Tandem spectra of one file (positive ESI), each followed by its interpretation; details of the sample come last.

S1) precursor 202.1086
strong (>30%): 161.0822 [C8H9N4+] 202.1087 [C10H12N5+ precursor]
medium (5-30%): 120.0558 [C6H6N3+] 179.0932 93.0452 [C5H5N2+] 121.0635 79.0296 [C4H3N2+] 134.0712 [C7H8N3+] 129.1468
weak (<5%): 162.0899 175.0980 136.0874
Interpretation: Ion formula C10H12N5+; adduct and structure open. Eluted at 12.7 min.

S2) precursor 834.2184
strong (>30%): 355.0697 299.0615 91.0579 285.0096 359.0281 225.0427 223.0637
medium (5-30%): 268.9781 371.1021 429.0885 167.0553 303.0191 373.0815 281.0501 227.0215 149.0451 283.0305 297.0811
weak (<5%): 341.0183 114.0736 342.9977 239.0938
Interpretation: No confident match or formula. Eluted at 12.4 min.

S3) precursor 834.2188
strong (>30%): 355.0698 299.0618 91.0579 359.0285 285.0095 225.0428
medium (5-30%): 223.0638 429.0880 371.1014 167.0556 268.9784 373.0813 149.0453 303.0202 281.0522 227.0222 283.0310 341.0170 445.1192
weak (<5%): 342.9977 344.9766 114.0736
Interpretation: No annotation. Eluted at 12.3 min.

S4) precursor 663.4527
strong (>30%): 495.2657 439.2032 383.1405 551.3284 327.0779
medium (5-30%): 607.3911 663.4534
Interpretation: Unknown. Eluted at 12.4 min.

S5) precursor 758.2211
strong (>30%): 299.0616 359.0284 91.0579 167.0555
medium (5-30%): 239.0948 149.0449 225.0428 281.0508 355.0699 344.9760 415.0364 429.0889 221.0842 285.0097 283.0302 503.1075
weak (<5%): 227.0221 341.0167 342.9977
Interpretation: No annotation. Eluted at 12.0 min.

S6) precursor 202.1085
strong (>30%): 161.0822 [C8H9N4+] 202.1088 [C10H12N5+ precursor]
medium (5-30%): 120.0559 [C6H6N3+] 179.0927 79.0296 [C4H3N2+] 93.0452 [C5H5N2+] 134.0711 [C7H8N3+] 121.0638 129.1469 162.0896
weak (<5%): 175.0983 128.1436
Interpretation: Ion formula C10H12N5+; adduct and structure open. Eluted at 11.4 min.

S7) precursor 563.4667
strong (>30%): 209.1172 [C12H17O3+] 237.1120 [C13H17O4+]
medium (5-30%): 153.0546 [C8H9O3+] 293.1744 [C17H25O4+] 181.0495 [C9H9O4+] 191.1067 [C12H15O2+] 111.0443 [C6H7O2+]
weak (<5%): 219.1014 [C13H15O3+] 181.1223 507.4045
Interpretation: Likely formula C35H62O5 ([M+H]+, ion C35H63O5+). Eluted at 11.5 min.

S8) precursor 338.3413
strong (>30%): 338.3416 [C22H44NO+ precursor] 97.1016 [C7H13+] 83.0861 [C6H11+] 321.3151 [C22H41O+] 303.3044 [C22H39+] 81.0704 [C6H9+] 95.0860 [C7H11+] 135.1169 [C10H15+]
medium (5-30%): 109.1015 [C8H13+] 149.1325 [C11H17+] 121.1013 [C9H13+] 111.1171 [C8H15+] 114.0917 [C6H12NO+] 93.0703 [C7H9+] 107.0860 [C8H11+] 111.0808 [C7H11O+] 97.0651 [C6H9O+] 100.0759 [C5H10NO+] 128.1070 [C7H14NO+] 125.0964 [C8H13O+] 123.1169 [C9H15+] 163.1478 [C12H19+]
Interpretation: Ion formula C22H44NO+; adduct and structure open. Eluted at 11.5 min.

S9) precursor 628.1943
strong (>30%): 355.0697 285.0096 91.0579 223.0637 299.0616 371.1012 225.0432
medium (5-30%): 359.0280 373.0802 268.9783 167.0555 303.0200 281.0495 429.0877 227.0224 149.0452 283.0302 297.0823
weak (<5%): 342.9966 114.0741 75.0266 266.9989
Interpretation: No confident match or formula. Eluted at 11.5 min.

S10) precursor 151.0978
strong (>30%): 151.0977 [C7H11N4+ precursor] 111.0794 110.0717 [C5H8N3+]
medium (5-30%): 124.0871 [C6H10N3+] 134.0713 [C7H8N3+] 109.0763 [C6H9N2+] 83.0609 [C4H7N2+] 93.0452 [C5H5N2+]
weak (<5%): 84.0562 [C3H6N3+] 81.0453 [C4H5N2+] 82.0657 [C5H8N+] 108.0558 109.0638 95.0607 122.0713 97.0764
Interpretation: Ion formula C7H11N4+; adduct and structure open. Eluted at 11.4 min.

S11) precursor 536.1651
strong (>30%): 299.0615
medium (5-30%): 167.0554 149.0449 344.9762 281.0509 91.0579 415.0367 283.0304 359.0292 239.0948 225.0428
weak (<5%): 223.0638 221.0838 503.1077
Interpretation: Not annotated. Eluted at 11.7 min.

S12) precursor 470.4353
strong (>30%): 411.3986 [C30H51+] 95.0860 [C7H11+] 137.1326 [C10H17+] 109.1016 [C8H13+] 163.1481 [C12H19+] 191.1793 [C14H23+] 149.1326 [C11H17+] 81.0705 [C6H9+] 123.1171 [C9H15+] 219.2107 [C16H27+]
medium (5-30%): 205.1952 [C15H25+] 231.2105 [C17H27+] 135.1171 [C10H15+] 121.1014 [C9H13+] 107.0863 [C8H11+] 193.1964 [C14H25+] 177.1638 [C13H21+] 97.1017 [C7H13+] 470.4342 [C32H56NO+ precursor] 93.0704 [C7H9+] 217.1955 [C16H25+] 179.1793 [C13H23+]
Interpretation: Ion formula C32H56NO+; adduct and structure open. Class: Prenol lipids. Eluted at 11.4 min.

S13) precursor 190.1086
strong (>30%): 149.0819 [C7H9N4+] 190.1104 [C9H12N5+ precursor]
medium (5-30%): 80.0501 [C5H6N+] 124.0871 [C6H10N3+] 108.0561 [C5H6N3+] 122.0714 [C6H8N3+] 173.0818 [C9H9N4+] 163.0981 [C8H11N4+] 107.0606 [C6H7N2+] 148.0872 [C8H10N3+] 150.0900 [C7H10N4+•] 110.0715 [C5H8N3+] 149.0232 167.0069 85.0403 108.0638 132.0560 [C7H6N3+]
weak (<5%): 148.0746 147.0665 [C7H7N4+] 95.0610 [C5H7N2+] 111.0797 148.9959
Interpretation: Ion formula C9H12N5+; adduct and structure open. Eluted at 11.4 min.

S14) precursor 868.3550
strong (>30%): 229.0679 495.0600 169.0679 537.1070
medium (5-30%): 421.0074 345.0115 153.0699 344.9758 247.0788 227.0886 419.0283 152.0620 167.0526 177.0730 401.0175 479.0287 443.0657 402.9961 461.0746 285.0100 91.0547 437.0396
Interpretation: No annotation. Eluted at 12.4 min.

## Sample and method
Acquired on: Q Exactive
Method: C18 reverse phase, Q Exactive
Run type: blank
Dataset: DOM samples from Aruba 2019
